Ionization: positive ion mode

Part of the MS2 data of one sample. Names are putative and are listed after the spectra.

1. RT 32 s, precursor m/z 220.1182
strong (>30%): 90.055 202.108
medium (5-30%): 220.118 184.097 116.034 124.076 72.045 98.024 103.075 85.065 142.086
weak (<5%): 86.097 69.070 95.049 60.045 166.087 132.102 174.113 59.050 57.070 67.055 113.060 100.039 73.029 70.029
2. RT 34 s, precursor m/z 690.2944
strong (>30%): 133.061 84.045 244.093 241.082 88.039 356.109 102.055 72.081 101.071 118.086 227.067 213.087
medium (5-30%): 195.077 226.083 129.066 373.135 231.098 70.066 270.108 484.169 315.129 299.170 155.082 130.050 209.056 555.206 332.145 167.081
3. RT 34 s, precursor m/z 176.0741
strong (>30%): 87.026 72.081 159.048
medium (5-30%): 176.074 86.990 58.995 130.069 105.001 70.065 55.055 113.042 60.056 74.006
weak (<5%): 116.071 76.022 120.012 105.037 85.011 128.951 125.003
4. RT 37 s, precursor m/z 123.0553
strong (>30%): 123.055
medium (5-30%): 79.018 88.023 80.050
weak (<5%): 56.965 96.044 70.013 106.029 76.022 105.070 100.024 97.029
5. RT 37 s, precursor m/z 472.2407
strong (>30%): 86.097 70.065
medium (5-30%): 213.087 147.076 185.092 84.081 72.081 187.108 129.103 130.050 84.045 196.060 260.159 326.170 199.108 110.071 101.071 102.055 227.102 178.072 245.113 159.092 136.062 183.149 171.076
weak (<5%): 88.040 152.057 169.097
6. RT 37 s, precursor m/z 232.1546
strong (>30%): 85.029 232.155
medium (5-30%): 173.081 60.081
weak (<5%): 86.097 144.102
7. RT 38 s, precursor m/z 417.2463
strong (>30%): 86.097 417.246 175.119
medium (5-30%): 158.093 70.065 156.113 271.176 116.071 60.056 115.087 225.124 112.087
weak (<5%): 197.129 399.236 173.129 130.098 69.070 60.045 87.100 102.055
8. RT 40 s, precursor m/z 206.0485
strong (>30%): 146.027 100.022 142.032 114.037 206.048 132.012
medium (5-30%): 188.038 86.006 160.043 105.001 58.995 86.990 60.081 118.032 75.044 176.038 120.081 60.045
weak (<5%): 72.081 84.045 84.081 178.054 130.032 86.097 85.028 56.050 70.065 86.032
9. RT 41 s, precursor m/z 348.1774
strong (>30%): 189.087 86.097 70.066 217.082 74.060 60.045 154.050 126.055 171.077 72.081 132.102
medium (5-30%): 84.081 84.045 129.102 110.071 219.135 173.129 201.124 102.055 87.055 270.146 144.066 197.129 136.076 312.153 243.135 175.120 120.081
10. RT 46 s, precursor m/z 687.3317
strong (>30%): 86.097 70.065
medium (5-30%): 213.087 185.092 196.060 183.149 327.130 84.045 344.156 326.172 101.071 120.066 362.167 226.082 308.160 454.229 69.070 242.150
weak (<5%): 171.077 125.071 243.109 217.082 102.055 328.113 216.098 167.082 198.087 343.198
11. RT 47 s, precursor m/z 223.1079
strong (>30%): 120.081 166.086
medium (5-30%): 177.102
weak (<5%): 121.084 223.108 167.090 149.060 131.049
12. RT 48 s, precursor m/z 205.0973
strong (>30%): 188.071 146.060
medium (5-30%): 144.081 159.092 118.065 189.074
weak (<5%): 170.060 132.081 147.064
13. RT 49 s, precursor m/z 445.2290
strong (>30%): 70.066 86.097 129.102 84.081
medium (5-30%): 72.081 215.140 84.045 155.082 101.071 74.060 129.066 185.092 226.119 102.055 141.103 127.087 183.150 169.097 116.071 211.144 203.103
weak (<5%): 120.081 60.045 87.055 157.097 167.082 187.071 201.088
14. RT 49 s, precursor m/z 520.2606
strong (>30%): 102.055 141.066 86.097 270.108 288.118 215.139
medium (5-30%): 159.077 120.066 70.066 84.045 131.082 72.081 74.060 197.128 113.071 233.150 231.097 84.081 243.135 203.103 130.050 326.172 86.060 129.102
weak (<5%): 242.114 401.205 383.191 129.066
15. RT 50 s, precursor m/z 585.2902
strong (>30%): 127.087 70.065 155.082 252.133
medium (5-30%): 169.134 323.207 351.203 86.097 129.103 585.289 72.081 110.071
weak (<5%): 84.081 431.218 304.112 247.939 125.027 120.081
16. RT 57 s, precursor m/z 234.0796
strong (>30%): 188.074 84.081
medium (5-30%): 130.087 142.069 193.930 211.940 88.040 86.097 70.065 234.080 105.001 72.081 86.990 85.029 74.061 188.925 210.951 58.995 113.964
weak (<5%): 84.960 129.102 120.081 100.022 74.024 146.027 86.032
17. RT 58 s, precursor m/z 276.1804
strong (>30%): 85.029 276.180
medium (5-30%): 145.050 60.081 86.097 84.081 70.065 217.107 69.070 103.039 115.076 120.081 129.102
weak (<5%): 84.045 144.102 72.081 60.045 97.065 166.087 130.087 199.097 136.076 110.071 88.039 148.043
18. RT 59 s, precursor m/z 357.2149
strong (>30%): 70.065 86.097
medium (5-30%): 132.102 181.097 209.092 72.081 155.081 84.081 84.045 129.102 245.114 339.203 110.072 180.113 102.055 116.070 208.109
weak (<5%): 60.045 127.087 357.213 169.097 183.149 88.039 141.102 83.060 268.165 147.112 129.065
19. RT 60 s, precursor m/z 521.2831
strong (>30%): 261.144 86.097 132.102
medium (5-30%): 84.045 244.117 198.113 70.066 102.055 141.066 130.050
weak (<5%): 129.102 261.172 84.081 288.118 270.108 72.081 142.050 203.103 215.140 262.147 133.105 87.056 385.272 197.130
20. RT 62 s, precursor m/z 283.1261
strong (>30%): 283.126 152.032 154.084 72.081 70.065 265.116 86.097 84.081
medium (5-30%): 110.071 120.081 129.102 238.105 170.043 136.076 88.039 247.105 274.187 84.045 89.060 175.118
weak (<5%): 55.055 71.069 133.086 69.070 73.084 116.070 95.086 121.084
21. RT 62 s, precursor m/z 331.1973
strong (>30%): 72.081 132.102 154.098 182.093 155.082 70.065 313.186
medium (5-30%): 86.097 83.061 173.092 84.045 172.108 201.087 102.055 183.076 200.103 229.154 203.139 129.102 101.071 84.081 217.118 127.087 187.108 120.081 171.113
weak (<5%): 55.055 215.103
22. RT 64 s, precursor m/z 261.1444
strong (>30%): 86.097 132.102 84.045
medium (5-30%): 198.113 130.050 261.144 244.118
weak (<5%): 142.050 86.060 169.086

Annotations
1 (220.1182): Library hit: pantothenic acid; C9H17NO5; [M+H]+; CC(C)(CO)C(O)C(=O)NCCC(=O)O. (Organic oxygen compounds > Organooxygen compounds)
2 (690.2944): Peaks explained: 133.061 C4H9N2O3+, 84.045 C4H6NO+. Ion C27H44N7O14+, likely [M+H]+ of C27H43N7O14; structure open. Confidence 0.92.
Possible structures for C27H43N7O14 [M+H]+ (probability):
- CC(NC(=O)C(CCC(N)=O)NC(=O)C(CC(=O)O)NC(=O)C(CCC(=O)O)NC(=O)C(N)CCC(=O)O)C(=O)NC(C(=O)O)C(C)C (in silico) (0.19)
- none of these (0.81)
3 (176.0741): Main product ions: 159.048 C7H11O2S+, 87.026 C4H7S+, 86.990 C3H3OS+, 72.081 C4H10N+. Ion C7H14NO2S+, likely [M+H]+ of C7H13NO2S; structure open. Class: Carboxylic acids and derivatives. Confidence 0.97.
Possible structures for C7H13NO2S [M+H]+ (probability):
- 2-propyl-1,3-thiazolidine-4-carboxylic acid, CCCC1NC(C(=O)O)CS1 (0.42)
- 2-propan-2-yl-1,3-thiazolidine-4-carboxylic acid, CC(C)C1NC(C(=O)O)CS1 (0.15)
- none of these (0.43)
4 (123.0553): Ion C6H7N2O+, likely [M+H]+ of C6H6N2O; structure open. Class: Pyridines and derivatives. Confidence 0.96.
Possible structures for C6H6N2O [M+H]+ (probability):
- Nicotinamide, NC(=O)c1cccnc1 (0.41)
- none of these (0.59)
5 (472.2407): Ion C20H34N5O8+, likely [M+H]+ of C20H33N5O8; structure open. Confidence 0.97.
Possible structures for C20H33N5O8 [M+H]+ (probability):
- CCC(C)C(NC(=O)C1CCCN1C(=O)C(N)CC(=O)O)C(=O)NC(CCC(N)=O)C(=O)O (in silico) (0.11)
- none of these (0.89)
6 (232.1546): CAR 4:0, C11H22NO4, [M]+ (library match). Compound class: acylcarnitine.
7 (417.2463): Ion C17H33N6O6+, likely [M+H]+ of C17H32N6O6; structure open. Class: Polypeptides.
8 (206.0485): Ion C7H12NO4S+, likely [M+H]+ of C7H11NO4S; structure open. Class: Carboxylic acids and derivatives.
Possible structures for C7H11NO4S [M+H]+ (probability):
- CC(C(=O)O)C1NC(C(=O)O)CS1 (in silico) (0.09)
- CC(=O)C(O)C1NC(C(=O)O)CS1 (in silico) (0.06)
- none of these (0.85)
9 (348.1774): Ion C14H26N3O7+, likely [M+H]+ of C14H25N3O7; structure open. Confidence 0.98.
10 (687.3317): Ion C28H47N8O12+, likely [M+H]+ of C28H46N8O12; structure open. Class: Polypeptides. Confidence 0.94.
Possible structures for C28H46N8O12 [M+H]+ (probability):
- CCC(C)C(NC(=O)C1CCCN1C(=O)C(N)CC(=O)O)C(=O)NC(CCC(N)=O)C(=O)NC(CC(N)=O)C(=O)NC(C(=O)O)C(C)O (in silico) (0.16)
- none of these (0.84)
11 (223.1079): [M+H]+ of Glycyl-L-phenylalanine (C11H14N2O3); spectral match. NCC(=O)NC(Cc1ccccc1)C(=O)O Stereochemistry is not determined. (Carboxylic acids and derivatives)
12 (205.0973): Tryptophan, C11H12N2O2, [M+H]+, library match (level 2). SMILES c1cccc2[nH]cc(CC(N)C(=O)O)c12 The spectrum does not separate it from O=C(O)CNCc1c[nH]c2ccccc12. Class: Organoheterocyclic compounds > Indoles and derivatives.
13 (445.2290): The ion is C19H33N4O8+. Another ion of the same compound would help confirm this.
14 (520.2606): Ion C21H38N5O10+, likely [M+H]+ of C21H37N5O10; structure open. Class: Polypeptides. Confidence 0.96.
Possible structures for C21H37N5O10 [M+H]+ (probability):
- CC(C)CC(NC(=O)C(CCC(=O)O)NC(=O)C(NC(=O)CN)C(C)O)C(=O)NC(C(=O)O)C(C)O (in silico) (0.14)
- none of these (0.86)
15 (585.2902): Main product ions: 169.134 C9H17N2O+, 155.082 C7H11N2O2+, 127.087 C6H11N2O+, 70.065 C4H8N+. Ion C25H41N6O10+, likely [M+H]+ of C25H40N6O10; structure open. Class: Polypeptides. Confidence 0.96.
Possible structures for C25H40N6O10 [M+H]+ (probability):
- CC(C)C(NC(=O)C1CCCN1C(=O)C1CCCN1C(=O)CN)C(=O)NC(CO)C(=O)NC(CCC(=O)O)C(=O)O (in silico) (0.21)
- none of these (0.79)
16 (234.0796): Ion C9H16NO4S+, likely [M+H]+ of C9H15NO4S; structure open. Class: Carboxylic acids and derivatives.
Possible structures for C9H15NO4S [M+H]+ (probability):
- CC(C)CC1(C(=O)O)NC(C(=O)O)CS1 (in silico) (0.17)
- CCCCC1NC(C(=O)O)C(C(=O)O)S1 (in silico) (0.03)
- none of these (0.80)
17 (276.1804): acylcarnitine; CAR 6:0;O; C13H25NO5; [M+H]+. The places of the oxygens and of any double bond are not determined.
18 (357.2149): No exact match. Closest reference: PyroGlu-Pro-Lys, NCCCCC(NC(=O)C1CCCN1C(=O)C1CCC(=O)N1)C(=O)O ([M+H]+ 355.1976), shifted by +2.0157 (+H2). (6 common, 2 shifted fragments) That gives C16H28N4O5 ([M+H]+). The formula is firmer than the structure.
19 (521.2831): The ion is C22H41N4O10+. Class: Carboxylic acids and derivatives.
20 (283.1261): Ion C11H20N2NaO5+, likely [M+Na]+ of C11H20N2O5; structure open. Class: Carboxylic acids and derivatives.
Possible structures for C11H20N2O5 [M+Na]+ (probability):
- gamma-Glutamylleucine, CC(C)CC(NC(=O)CCC(N)C(=O)O)C(=O)O (0.15)
- gamma-Glu-Ile, CCC(C)C(NC(=O)CCC(N)C(=O)O)C(=O)O (0.06)
- none of these (0.79)
21 (331.1973): Ion C14H27N4O5+, likely [M+H]+ of C14H26N4O5; structure open.
22 (261.1444): gamma-Glutamylleucine, C11H20N2O5, [M+H]+, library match (level 2). SMILES CC(C)CC(NC(=O)CCC(N)C(=O)O)C(=O)O Stereochemistry is not determined. (Carboxylic acids and derivatives)
